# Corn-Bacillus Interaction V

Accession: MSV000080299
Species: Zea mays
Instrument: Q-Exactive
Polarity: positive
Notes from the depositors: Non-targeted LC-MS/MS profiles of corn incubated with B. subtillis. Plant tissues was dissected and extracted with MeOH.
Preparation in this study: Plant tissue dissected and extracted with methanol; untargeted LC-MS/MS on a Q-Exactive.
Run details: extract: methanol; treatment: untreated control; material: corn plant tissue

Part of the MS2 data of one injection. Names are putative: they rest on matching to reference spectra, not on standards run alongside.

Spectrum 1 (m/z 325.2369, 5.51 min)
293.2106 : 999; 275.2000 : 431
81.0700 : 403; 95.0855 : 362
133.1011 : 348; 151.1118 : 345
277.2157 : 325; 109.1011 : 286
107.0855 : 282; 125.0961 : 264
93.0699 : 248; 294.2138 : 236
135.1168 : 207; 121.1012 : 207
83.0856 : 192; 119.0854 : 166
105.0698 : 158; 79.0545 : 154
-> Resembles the [M+H-H2O]+ spectrum of FA 18:2;O3 (m/z 311.2217); the precursor differs by +CH2. Ion formula C19H33O4+. The scaffold is a hypothesis.
Annotated peaks: 79.0545 C6H7+ | 81.0700 C6H9+ | 83.0856 C6H11+ | 93.0699 C7H9+ | 95.0855 C7H11+ | 105.0698 C8H9+ | 107.0855 C8H11+ | 109.1011 C8H13+ | 119.0854 C9H11+ | 121.1012 C9H13+ | 125.0961 C8H13O+ | 133.1011 C10H13+ (C9H20O4 lost) | 135.1168 C10H15+ (C9H18O4 lost) | 151.1118 C10H15O+ (C9H18O3 lost) | 275.2000 C18H27O2+ (CH6O2 lost) | 293.2106 C18H29O3+ (CH4O lost)

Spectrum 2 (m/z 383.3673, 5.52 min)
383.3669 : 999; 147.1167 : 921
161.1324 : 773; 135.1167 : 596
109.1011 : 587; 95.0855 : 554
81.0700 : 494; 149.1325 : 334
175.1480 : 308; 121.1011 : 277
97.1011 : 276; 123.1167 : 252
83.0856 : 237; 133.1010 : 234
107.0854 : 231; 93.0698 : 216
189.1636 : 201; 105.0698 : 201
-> Composition C28H47+; not identified further. Confidence 1.00.
Ranked candidates: Campesterol, CC(C)C(C)CCC(C)C1CCC2C3CC=C4CC(O)CCC4(C)C3CCC12C as [M+H-H2O]+ 26% | 6alpha-hydroxycampestanol, CC(C)C(C)CCC(C)C1CCC2C3CC(O)C4CC(O)CCC4(C)C3CCC12C as [M+H-2H2O]+ 4% | something else 70%
Annotated peaks: 81.0700 C6H9+ | 83.0856 C6H11+ | 93.0698 C7H9+ | 95.0855 C7H11+ | 97.1011 C7H13+ | 105.0698 C8H9+ | 107.0854 C8H11+ | 109.1011 C8H13+ | 121.1011 C9H13+ | 123.1167 C9H15+ | 133.1010 C10H13+ | 135.1167 C10H15+ | 147.1167 C11H15+ | 149.1325 C11H17+ | 161.1324 C12H17+ | 175.1480 C13H19+ | 189.1636 C14H21+ (C14H26 lost) | 383.3669 C28H47+ precursor

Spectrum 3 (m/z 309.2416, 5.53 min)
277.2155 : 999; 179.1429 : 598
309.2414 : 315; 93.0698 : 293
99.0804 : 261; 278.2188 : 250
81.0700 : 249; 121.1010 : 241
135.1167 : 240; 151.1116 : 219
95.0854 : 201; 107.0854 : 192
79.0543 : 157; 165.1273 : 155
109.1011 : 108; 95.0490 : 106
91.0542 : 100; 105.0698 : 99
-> Composition C19H33O3+; not identified further. Likely class: Fatty Acyls. Confidence 1.00.
Annotated peaks: 79.0543 C6H7+ | 81.0700 C6H9+ | 91.0542 C7H7+ | 93.0698 C7H9+ | 95.0490 C6H7O+ | 95.0854 C7H11+ | 99.0804 C6H11O+ | 105.0698 C8H9+ | 107.0854 C8H11+ | 109.1011 C8H13+ | 121.1010 C9H13+ (C10H20O3 lost) | 135.1167 C10H15+ (C9H18O3 lost) | 151.1116 C10H15O+ (C9H18O2 lost) | 165.1273 C11H17O+ (C8H16O2 lost) | 179.1429 C12H19O+ (C7H14O2 lost) | 277.2155 C18H29O2+ (CH4O lost) | 309.2414 C19H33O3+ precursor

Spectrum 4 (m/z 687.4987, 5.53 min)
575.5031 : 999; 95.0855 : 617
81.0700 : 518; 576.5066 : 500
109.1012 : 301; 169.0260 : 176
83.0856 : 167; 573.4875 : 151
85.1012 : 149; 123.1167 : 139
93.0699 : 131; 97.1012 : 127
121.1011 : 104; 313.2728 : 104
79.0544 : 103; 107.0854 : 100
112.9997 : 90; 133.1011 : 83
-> Likely formula C38H71O8P ([M+H]+, ion C38H72O8P+). Confidence 0.97.
Ranked candidates for C38H71O8P [M+H]+: CCCCCC=CCC=CCCCCCCCC(=O)OC(COC(=O)CCCCCCCCCCCCCCC)COP(=O)(O)OC 30% | CCCCCC=CCC=CCCCCCCCC(=O)OCC(COP(=O)(O)OC)OC(=O)CCCCCCCCCCCCCCC (in silico) 5% | something else 65%
Annotated peaks: 79.0544 C6H7+ | 81.0700 C6H9+ | 83.0856 C6H11+ | 85.1012 C6H13+ | 93.0699 C7H9+ | 95.0855 C7H11+ | 97.1012 C7H13+ | 107.0854 C8H11+ | 109.1012 C8H13+ | 112.9997 CH6O4P+ | 121.1011 C9H13+ | 123.1167 C9H15+ | 133.1011 C10H13+ | 169.0260 C4H10O5P+ | 313.2728 C19H37O3+ | 573.4875 C37H65O4+ (CH7O4P lost) | 575.5031 C37H67O4+ (CH5O4P lost)

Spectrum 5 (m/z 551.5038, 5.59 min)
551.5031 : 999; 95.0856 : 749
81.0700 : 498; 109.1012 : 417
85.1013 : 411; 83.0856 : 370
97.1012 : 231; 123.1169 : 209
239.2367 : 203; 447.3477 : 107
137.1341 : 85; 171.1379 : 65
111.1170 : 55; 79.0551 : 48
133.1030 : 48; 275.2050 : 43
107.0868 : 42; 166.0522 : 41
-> Composition C35H67O4+; not identified further. Confidence 0.96.
Annotated peaks: 79.0551 C6H7+ | 81.0700 C6H9+ | 83.0856 C6H11+ | 85.1013 C6H13+ | 95.0856 C7H11+ | 97.1012 C7H13+ | 109.1012 C8H13+ | 111.1170 C8H15+ | 123.1169 C9H15+ | 171.1379 C10H19O2+ | 239.2367 C16H31O+ | 551.5031 C35H67O4+ precursor

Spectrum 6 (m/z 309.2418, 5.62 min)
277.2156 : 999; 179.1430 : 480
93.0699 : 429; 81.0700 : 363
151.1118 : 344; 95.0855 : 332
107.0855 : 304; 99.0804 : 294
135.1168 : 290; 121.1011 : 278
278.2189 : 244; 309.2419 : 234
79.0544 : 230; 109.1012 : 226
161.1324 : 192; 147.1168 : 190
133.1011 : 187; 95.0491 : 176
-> Composition C19H33O3+; not identified further. Confidence 1.00.
Annotated peaks: 79.0544 C6H7+ | 81.0700 C6H9+ | 93.0699 C7H9+ | 95.0491 C6H7O+ | 95.0855 C7H11+ | 99.0804 C6H11O+ | 107.0855 C8H11+ | 109.1012 C8H13+ | 121.1011 C9H13+ (C10H20O3 lost) | 133.1011 C10H13+ (C9H20O3 lost) | 135.1168 C10H15+ (C9H18O3 lost) | 147.1168 C11H15+ (C8H18O3 lost) | 151.1118 C10H15O+ (C9H18O2 lost) | 161.1324 C12H17+ (C7H16O3 lost) | 179.1430 C12H19O+ (C7H14O2 lost) | 277.2156 C18H29O2+ (CH4O lost) | 309.2419 C19H33O3+ precursor

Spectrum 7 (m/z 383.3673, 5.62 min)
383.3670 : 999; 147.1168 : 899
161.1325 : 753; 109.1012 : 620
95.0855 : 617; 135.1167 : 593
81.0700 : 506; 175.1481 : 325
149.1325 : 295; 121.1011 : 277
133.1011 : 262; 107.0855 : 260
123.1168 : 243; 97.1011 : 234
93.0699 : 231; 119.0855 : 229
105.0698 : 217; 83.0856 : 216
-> Composition C28H47+; not identified further. Likely class: Steroids and steroid derivatives. Confidence 1.00.
Ranked candidates: Campesterol, CC(C)C(C)CCC(C)C1CCC2C3CC=C4CC(O)CCC4(C)C3CCC12C as [M+H-H2O]+ 26% | 6alpha-hydroxycampestanol, CC(C)C(C)CCC(C)C1CCC2C3CC(O)C4CC(O)CCC4(C)C3CCC12C as [M+H-2H2O]+ 4% | something else 70%
Annotated peaks: 81.0700 C6H9+ | 83.0856 C6H11+ | 93.0699 C7H9+ | 95.0855 C7H11+ | 97.1011 C7H13+ | 105.0698 C8H9+ | 107.0855 C8H11+ | 109.1012 C8H13+ | 119.0855 C9H11+ | 121.1011 C9H13+ | 123.1168 C9H15+ | 133.1011 C10H13+ | 135.1167 C10H15+ | 147.1168 C11H15+ | 149.1325 C11H17+ | 161.1325 C12H17+ | 175.1481 C13H19+ | 383.3670 C28H47+ precursor

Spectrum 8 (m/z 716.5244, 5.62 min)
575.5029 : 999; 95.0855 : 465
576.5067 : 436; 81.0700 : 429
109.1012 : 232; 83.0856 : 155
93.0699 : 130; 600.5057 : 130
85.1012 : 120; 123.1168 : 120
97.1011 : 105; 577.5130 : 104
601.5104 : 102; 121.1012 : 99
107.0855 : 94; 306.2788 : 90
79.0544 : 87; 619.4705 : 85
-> [M+H]+ of PE 34:2, C39H74NO8P (rule-based lipid annotation).
Annotated peaks: 79.0544 C6H7+ | 81.0700 C6H9+ | 83.0856 C6H11+ | 85.1012 C6H13+ | 93.0699 C7H9+ | 95.0855 C7H11+ | 97.1011 C7H13+ | 107.0855 C8H11+ | 109.1012 C8H13+ | 121.1012 C9H13+ | 123.1168 C9H15+ | 306.2788 C20H36NO+ | 575.5029 C37H67O4+ (C2H8NO4P lost) | 619.4705 C34H68O7P+ (C5H7NO lost)

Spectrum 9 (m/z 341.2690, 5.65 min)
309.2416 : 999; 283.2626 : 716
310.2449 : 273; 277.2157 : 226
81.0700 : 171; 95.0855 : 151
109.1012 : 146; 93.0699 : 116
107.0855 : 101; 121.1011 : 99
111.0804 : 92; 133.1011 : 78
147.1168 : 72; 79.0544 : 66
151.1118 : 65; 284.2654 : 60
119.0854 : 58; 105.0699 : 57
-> Likely formula C20H36O4 ([M+H]+, ion C20H37O4+). Confidence 0.96.
Annotated peaks: 79.0544 C6H7+ | 81.0700 C6H9+ | 93.0699 C7H9+ | 95.0855 C7H11+ | 105.0699 C8H9+ | 107.0855 C8H11+ | 109.1012 C8H13+ | 111.0804 C7H11O+ | 119.0854 C9H11+ | 121.1011 C9H13+ | 133.1011 C10H13+ | 147.1168 C11H15+ (C9H22O4 lost) | 151.1118 C10H15O+ (C10H22O3 lost) | 277.2157 C18H29O2+ (C2H8O2 lost) | 283.2626 C18H35O2+ (C2H2O2 lost) | 309.2416 C19H33O3+ (CH4O lost)

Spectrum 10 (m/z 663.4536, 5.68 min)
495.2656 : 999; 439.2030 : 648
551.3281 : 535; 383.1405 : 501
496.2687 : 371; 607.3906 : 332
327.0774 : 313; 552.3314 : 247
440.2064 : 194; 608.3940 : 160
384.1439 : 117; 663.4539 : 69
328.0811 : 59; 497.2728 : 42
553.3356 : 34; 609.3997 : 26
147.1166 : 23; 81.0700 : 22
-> Neutral formula C42H63O4P ([M+H]+); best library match Tris(2,4-di-tert-butylphenyl)phosphate, SMILES CC(C)(C)c1cc(C(C)(C)C)ccc1OP(=O)(Oc1ccc(C(C)(C)C)cc1C(C)(C)C)Oc1ccc(C(C)(C)C)cc1C(C)(C)C.
Annotated peaks: 327.0774 C18H16O4P+ | 383.1405 C22H24O4P+ | 439.2030 C26H32O4P+ | 495.2656 C30H40O4P+ (C12H24 lost) | 551.3281 C34H48O4P+ (C8H16 lost) | 607.3906 C38H56O4P+ (C4H8 lost) | 663.4539 C42H64O4P+ precursor

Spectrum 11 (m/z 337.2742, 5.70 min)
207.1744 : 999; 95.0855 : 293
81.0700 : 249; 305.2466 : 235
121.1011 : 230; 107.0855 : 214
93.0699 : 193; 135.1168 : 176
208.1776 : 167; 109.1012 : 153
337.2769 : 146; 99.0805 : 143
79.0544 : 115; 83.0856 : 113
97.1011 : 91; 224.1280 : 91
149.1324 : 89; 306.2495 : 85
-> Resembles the [M+H]+ spectrum of 3,7,11,15-tetramethylhexadeca-1,6,10,14-tetraene-3,5,9-triol (C=CC(C)(O)CC(O)C=C(C)CC(O)C=C(C)CCC=C(C)C, m/z 323.2581); the precursor differs by +CH2. Ion C21H37O3+, neutral C21H36O3. The scaffold is a hypothesis.
Annotated peaks: 79.0544 C6H7+ | 81.0700 C6H9+ | 83.0856 C6H11+ | 93.0699 C7H9+ | 95.0855 C7H11+ | 97.1011 C7H13+ | 99.0805 C6H11O+ | 107.0855 C8H11+ | 109.1012 C8H13+ | 121.1011 C9H13+ | 135.1168 C10H15+ | 149.1324 C11H17+ (C10H20O3 lost) | 207.1744 C14H23O+ (C7H14O2 lost) | 337.2769 C21H37O3+ precursor

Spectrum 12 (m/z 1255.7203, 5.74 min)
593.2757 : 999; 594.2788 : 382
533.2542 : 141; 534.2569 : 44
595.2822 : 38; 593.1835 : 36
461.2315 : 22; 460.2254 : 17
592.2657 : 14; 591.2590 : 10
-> No annotation.

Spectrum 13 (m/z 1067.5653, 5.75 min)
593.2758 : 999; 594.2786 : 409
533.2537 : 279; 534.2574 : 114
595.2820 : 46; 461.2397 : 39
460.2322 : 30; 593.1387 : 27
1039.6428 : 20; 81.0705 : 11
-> No annotation.

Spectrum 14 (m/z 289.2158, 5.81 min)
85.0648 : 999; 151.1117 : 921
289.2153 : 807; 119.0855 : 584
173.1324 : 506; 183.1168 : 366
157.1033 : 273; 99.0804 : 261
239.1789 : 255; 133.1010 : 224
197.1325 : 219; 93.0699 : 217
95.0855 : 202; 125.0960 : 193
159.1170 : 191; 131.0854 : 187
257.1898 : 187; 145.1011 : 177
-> Composition C19H29O2+; not identified further. Confidence 1.00.
Annotated peaks: 85.0648 C5H9O+ | 93.0699 C7H9+ (C12H20O2 lost) | 95.0855 C7H11+ (C12H18O2 lost) | 99.0804 C6H11O+ (C13H18O lost) | 119.0855 C9H11+ (C10H18O2 lost) | 125.0960 C8H13O+ (C11H16O lost) | 131.0854 C10H11+ (C9H18O2 lost) | 133.1010 C10H13+ (C9H16O2 lost) | 145.1011 C11H13+ (C8H16O2 lost) | 151.1117 C10H15O+ (C9H14O lost) | 159.1170 C12H15+ (C7H14O2 lost) | 173.1324 C13H17+ (C6H12O2 lost) | 239.1789 C18H23+ (CH6O2 lost) | 257.1898 C18H25O+ (CH4O lost) | 289.2153 C19H29O2+ precursor

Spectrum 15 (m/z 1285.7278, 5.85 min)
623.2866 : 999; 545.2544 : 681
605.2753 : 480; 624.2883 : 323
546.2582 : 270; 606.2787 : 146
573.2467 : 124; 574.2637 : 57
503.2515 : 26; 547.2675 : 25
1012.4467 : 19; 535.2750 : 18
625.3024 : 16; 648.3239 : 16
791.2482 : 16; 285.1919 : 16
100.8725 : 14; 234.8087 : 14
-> Unknown.

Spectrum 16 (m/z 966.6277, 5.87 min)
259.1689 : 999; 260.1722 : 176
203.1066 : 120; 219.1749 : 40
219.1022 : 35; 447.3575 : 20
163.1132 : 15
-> Unknown.

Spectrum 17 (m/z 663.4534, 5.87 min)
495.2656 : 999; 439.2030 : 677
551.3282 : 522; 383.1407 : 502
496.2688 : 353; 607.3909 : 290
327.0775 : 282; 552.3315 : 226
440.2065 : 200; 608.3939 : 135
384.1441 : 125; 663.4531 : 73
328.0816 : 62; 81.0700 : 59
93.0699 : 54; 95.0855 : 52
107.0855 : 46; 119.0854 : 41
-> Neutral formula C42H63O4P ([M+H]+); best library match Tris(2,4-di-tert-butylphenyl)phosphate, SMILES CC(C)(C)c1ccc(OP(=O)(Oc2ccc(C(C)(C)C)cc2C(C)(C)C)Oc2ccc(C(C)(C)C)cc2C(C)(C)C)c(C(C)(C)C)c1. No standard was run, so an isomer is possible.
Annotated peaks: 327.0775 C18H16O4P+ | 383.1407 C22H24O4P+ | 439.2030 C26H32O4P+ | 495.2656 C30H40O4P+ (C12H24 lost) | 551.3282 C34H48O4P+ (C8H16 lost) | 607.3909 C38H56O4P+ (C4H8 lost) | 663.4531 C42H64O4P+ precursor

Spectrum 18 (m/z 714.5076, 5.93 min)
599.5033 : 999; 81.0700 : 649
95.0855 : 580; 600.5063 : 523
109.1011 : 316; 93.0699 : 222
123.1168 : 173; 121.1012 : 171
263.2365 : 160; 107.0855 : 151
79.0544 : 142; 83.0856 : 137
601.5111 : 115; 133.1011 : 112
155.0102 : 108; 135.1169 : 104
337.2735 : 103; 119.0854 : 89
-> Composition C39H73NO8P+; not identified further. Likely class: Glycerophospholipids. Confidence 0.96.
Annotated peaks: 79.0544 C6H7+ | 81.0700 C6H9+ | 83.0856 C6H11+ | 93.0699 C7H9+ | 95.0855 C7H11+ | 107.0855 C8H11+ | 109.1011 C8H13+ | 119.0854 C9H11+ | 121.1012 C9H13+ | 123.1168 C9H15+ | 133.1011 C10H13+ | 135.1169 C10H15+ | 155.0102 C3H8O5P+ | 263.2365 C18H31O+ | 337.2735 C21H37O3+

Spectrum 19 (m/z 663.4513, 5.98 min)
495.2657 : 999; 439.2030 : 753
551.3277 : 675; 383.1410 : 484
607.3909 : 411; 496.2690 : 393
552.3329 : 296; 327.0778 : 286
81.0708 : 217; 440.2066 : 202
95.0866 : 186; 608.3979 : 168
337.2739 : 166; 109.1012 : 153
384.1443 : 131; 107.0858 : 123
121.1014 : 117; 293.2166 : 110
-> Level 3: C42H63O4P | [M+H]+ | Tris(2,4-di-tert-butylphenyl)phosphate or isomer | CC(C)(C)c1ccc(OP(=O)(Oc2ccc(C(C)(C)C)cc2C(C)(C)C)Oc2ccc(C(C)(C)C)cc2C(C)(C)C)c(C(C)(C)C)c1.
Annotated peaks: 327.0778 C18H16O4P+ | 383.1410 C22H24O4P+ | 439.2030 C26H32O4P+ | 495.2657 C30H40O4P+ (C12H24 lost) | 551.3277 C34H48O4P+ (C8H16 lost) | 607.3909 C38H56O4P+ (C4H8 lost) | 608.3979 C38H57O4P+•

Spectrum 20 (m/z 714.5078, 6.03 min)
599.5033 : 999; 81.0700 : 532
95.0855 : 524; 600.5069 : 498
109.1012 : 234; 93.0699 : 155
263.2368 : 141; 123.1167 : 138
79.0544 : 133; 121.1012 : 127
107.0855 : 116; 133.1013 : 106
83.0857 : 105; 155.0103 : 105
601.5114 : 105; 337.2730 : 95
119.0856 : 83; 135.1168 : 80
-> Composition C39H73NO8P+; not identified further. Confidence 0.96.
Annotated peaks: 79.0544 C6H7+ | 81.0700 C6H9+ | 83.0857 C6H11+ | 93.0699 C7H9+ | 95.0855 C7H11+ | 107.0855 C8H11+ | 109.1012 C8H13+ | 119.0856 C9H11+ | 121.1012 C9H13+ | 123.1167 C9H15+ | 133.1013 C10H13+ | 135.1168 C10H15+ | 155.0103 C3H8O5P+ | 263.2368 C18H31O+ | 337.2730 C21H37O3+

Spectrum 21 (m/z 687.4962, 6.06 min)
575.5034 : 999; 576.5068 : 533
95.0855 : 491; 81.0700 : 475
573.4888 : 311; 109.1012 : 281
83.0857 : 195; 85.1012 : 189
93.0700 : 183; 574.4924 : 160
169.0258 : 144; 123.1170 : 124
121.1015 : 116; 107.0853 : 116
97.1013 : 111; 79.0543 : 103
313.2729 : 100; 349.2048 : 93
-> Likely formula C38H71O8P ([M+H]+, ion C38H72O8P+). Likely class: Glycerophospholipids. Confidence 0.96.
Ranked candidates for C38H71O8P [M+H]+: CCCCCC=CCC=CCCCCCCCC(=O)OC(COC(=O)CCCCCCCCCCCCCCC)COP(=O)(O)OC 30% | CCCCCC=CCC=CCCCCCCCC(=O)OCC(COP(=O)(O)OC)OC(=O)CCCCCCCCCCCCCCC (in silico) 5% | something else 65%
Annotated peaks: 79.0543 C6H7+ | 81.0700 C6H9+ | 83.0857 C6H11+ | 85.1012 C6H13+ | 93.0700 C7H9+ | 95.0855 C7H11+ | 97.1013 C7H13+ | 107.0853 C8H11+ | 109.1012 C8H13+ | 121.1015 C9H13+ | 123.1170 C9H15+ | 169.0258 C4H10O5P+ | 313.2729 C19H37O3+ | 573.4888 C37H65O4+ (CH7O4P lost) | 574.4924 C37H66O4+• | 575.5034 C37H67O4+ (CH5O4P lost)

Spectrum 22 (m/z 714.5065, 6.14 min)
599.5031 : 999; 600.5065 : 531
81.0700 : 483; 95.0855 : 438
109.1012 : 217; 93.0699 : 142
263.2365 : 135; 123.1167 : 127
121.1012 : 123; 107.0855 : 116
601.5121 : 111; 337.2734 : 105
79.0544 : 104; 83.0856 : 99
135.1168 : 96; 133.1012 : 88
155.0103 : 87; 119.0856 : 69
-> Composition C39H73NO8P+; not identified further. Confidence 0.96.
Annotated peaks: 79.0544 C6H7+ | 81.0700 C6H9+ | 83.0856 C6H11+ | 93.0699 C7H9+ | 95.0855 C7H11+ | 107.0855 C8H11+ | 109.1012 C8H13+ | 119.0856 C9H11+ | 121.1012 C9H13+ | 123.1167 C9H15+ | 133.1012 C10H13+ | 135.1168 C10H15+ | 155.0103 C3H8O5P+ | 263.2365 C18H31O+ | 337.2734 C21H37O3+

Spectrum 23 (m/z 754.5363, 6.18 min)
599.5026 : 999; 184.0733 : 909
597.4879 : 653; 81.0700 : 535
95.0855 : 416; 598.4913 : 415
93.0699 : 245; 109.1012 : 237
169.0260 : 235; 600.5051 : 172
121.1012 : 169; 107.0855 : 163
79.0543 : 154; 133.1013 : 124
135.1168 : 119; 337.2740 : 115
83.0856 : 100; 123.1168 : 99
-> PC 34:4, C42H76NO8P, [M+H]+; phosphatidylcholine by its class-specific fragments. Sum composition; the individual chains are not resolved.
Annotated peaks: 79.0543 C6H7+ | 81.0700 C6H9+ | 83.0856 C6H11+ | 93.0699 C7H9+ | 95.0855 C7H11+ | 107.0855 C8H11+ | 109.1012 C8H13+ | 121.1012 C9H13+ | 123.1168 C9H15+ | 133.1013 C10H13+ | 135.1168 C10H15+ | 169.0260 C4H10O5P+ | 184.0733 C5H15NO4P+ | 337.2740 C21H37O3+ | 599.5026 C39H67O4+ (C3H10NO4P lost)

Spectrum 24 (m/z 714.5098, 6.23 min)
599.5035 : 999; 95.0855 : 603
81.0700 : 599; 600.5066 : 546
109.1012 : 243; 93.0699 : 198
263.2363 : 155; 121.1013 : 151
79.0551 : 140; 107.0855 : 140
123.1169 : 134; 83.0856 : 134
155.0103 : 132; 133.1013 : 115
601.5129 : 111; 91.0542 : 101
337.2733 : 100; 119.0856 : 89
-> Composition C39H73NO8P+; not identified further. Confidence 0.96.
Annotated peaks: 79.0551 C6H7+ | 81.0700 C6H9+ | 83.0856 C6H11+ | 91.0542 C7H7+ | 93.0699 C7H9+ | 95.0855 C7H11+ | 107.0855 C8H11+ | 109.1012 C8H13+ | 119.0856 C9H11+ | 121.1013 C9H13+ | 123.1169 C9H15+ | 133.1013 C10H13+ | 155.0103 C3H8O5P+ | 263.2363 C18H31O+ | 337.2733 C21H37O3+

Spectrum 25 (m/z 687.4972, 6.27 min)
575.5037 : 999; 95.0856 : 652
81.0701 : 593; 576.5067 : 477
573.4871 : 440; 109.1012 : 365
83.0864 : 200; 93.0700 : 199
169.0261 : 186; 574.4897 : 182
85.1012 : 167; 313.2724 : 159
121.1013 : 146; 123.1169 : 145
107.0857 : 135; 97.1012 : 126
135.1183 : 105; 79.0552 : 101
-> Likely formula C38H71O8P ([M+H]+, ion C38H72O8P+). Confidence 0.96.
Ranked candidates for C38H71O8P [M+H]+: CCCCCC=CCC=CCCCCCCCC(=O)OC(COC(=O)CCCCCCCCCCCCCCC)COP(=O)(O)OC 30% | CCCCCC=CCC=CCCCCCCCC(=O)OCC(COP(=O)(O)OC)OC(=O)CCCCCCCCCCCCCCC (in silico) 5% | something else 65%
Annotated peaks: 79.0552 C6H7+ | 81.0701 C6H9+ | 83.0864 C6H11+ | 85.1012 C6H13+ | 93.0700 C7H9+ | 95.0856 C7H11+ | 97.1012 C7H13+ | 107.0857 C8H11+ | 109.1012 C8H13+ | 121.1013 C9H13+ | 123.1169 C9H15+ | 169.0261 C4H10O5P+ | 313.2724 C19H37O3+ | 573.4871 C37H65O4+ (CH7O4P lost) | 575.5037 C37H67O4+ (CH5O4P lost)

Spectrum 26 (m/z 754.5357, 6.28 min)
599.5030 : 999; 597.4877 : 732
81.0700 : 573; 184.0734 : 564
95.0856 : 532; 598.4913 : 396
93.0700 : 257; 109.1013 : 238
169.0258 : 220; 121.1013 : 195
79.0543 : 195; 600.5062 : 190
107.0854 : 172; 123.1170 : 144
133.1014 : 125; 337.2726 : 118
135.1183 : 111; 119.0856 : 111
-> [M+H]+ of PC 34:4, C42H76NO8P (rule-based lipid annotation).
Annotated peaks: 79.0543 C6H7+ | 81.0700 C6H9+ | 93.0700 C7H9+ | 95.0856 C7H11+ | 107.0854 C8H11+ | 109.1013 C8H13+ | 119.0856 C9H11+ | 121.1013 C9H13+ | 123.1170 C9H15+ | 133.1014 C10H13+ | 169.0258 C4H10O5P+ | 184.0734 C5H15NO4P+ | 337.2726 C21H37O3+ | 599.5030 C39H67O4+ (C3H10NO4P lost)

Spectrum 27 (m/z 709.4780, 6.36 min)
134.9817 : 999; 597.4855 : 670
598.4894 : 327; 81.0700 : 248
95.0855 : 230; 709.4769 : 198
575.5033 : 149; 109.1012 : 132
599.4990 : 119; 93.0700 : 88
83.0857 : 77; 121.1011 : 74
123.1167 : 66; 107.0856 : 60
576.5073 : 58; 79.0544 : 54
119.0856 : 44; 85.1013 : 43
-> Likely formula C38H71O8P ([M+Na]+, ion C38H71NaO8P+). Likely class: Glycerophospholipids. Confidence 0.95.
Ranked candidates for C38H71O8P [M+Na]+: CCCCCC=CCC=CCCCCCCCC(=O)OC(COC(=O)CCCCCCCCCCCCCCC)COP(=O)(O)OC 30% | CCCCCC=CCC=CCCCCCCCC(=O)OCC(COP(=O)(O)OC)OC(=O)CCCCCCCCCCCCCCC (in silico) 5% | CCCCCCC=CCC=CCCCCCCCC(=O)OC(COC(=O)CCCCCCCCCCCCCC)COP(=O)(O)OC 4% | CCCCCC=CCC=CCCCCCCCCCC(=O)OC(COC(=O)CCCCCCCCCCCCC)COP(=O)(O)OC 3% | something else 58%
Annotated peaks: 79.0544 C6H7+ | 81.0700 C6H9+ | 83.0857 C6H11+ | 85.1013 C6H13+ | 93.0700 C7H9+ | 95.0855 C7H11+ | 107.0856 C8H11+ | 109.1012 C8H13+ | 119.0856 C9H11+ | 121.1011 C9H13+ | 123.1167 C9H15+ | 134.9817 CH5NaO4P+ | 599.4990 C37H68NaO4+ (CH3O4P lost) | 709.4769 C38H71NaO8P+ precursor

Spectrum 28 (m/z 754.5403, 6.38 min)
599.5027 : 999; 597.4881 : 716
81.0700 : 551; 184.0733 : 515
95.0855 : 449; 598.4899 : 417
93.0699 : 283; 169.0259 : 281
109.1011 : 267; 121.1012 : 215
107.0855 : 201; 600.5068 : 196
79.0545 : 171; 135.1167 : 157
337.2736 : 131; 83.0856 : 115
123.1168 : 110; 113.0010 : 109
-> phosphatidylcholine; PC 34:4; C42H76NO8P; [M+H]+. Sum composition; the individual chains are not resolved.
Annotated peaks: 79.0545 C6H7+ | 81.0700 C6H9+ | 83.0856 C6H11+ | 93.0699 C7H9+ | 95.0855 C7H11+ | 107.0855 C8H11+ | 109.1011 C8H13+ | 121.1012 C9H13+ | 123.1168 C9H15+ | 135.1167 C10H15+ | 169.0259 C4H10O5P+ | 184.0733 C5H15NO4P+ | 337.2736 C21H37O3+ | 599.5027 C39H67O4+ (C3H10NO4P lost)

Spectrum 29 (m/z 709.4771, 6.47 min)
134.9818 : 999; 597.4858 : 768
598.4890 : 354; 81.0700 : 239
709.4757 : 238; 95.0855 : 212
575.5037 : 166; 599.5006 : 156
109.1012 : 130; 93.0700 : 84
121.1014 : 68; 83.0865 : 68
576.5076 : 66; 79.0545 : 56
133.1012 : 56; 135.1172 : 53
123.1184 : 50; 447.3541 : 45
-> Likely formula C38H71O8P ([M+Na]+, ion C38H71NaO8P+). Likely class: Glycerophospholipids. Confidence 0.95.
Ranked candidates for C38H71O8P [M+Na]+: CCCCCC=CCC=CCCCCCCCC(=O)OC(COC(=O)CCCCCCCCCCCCCCC)COP(=O)(O)OC 30% | CCCCCC=CCC=CCCCCCCCC(=O)OCC(COP(=O)(O)OC)OC(=O)CCCCCCCCCCCCCCC (in silico) 5% | CCCCCCC=CCC=CCCCCCCCC(=O)OC(COC(=O)CCCCCCCCCCCCCC)COP(=O)(O)OC 4% | CCCCCC=CCC=CCCCCCCCCCC(=O)OC(COC(=O)CCCCCCCCCCCCC)COP(=O)(O)OC 3% | something else 58%
Annotated peaks: 79.0545 C6H7+ | 81.0700 C6H9+ | 93.0700 C7H9+ | 95.0855 C7H11+ | 109.1012 C8H13+ | 121.1014 C9H13+ | 133.1012 C10H13+ | 134.9818 CH5NaO4P+ | 135.1172 C10H15+ | 599.5006 C37H68NaO4+ (CH3O4P lost) | 709.4757 C38H71NaO8P+ precursor
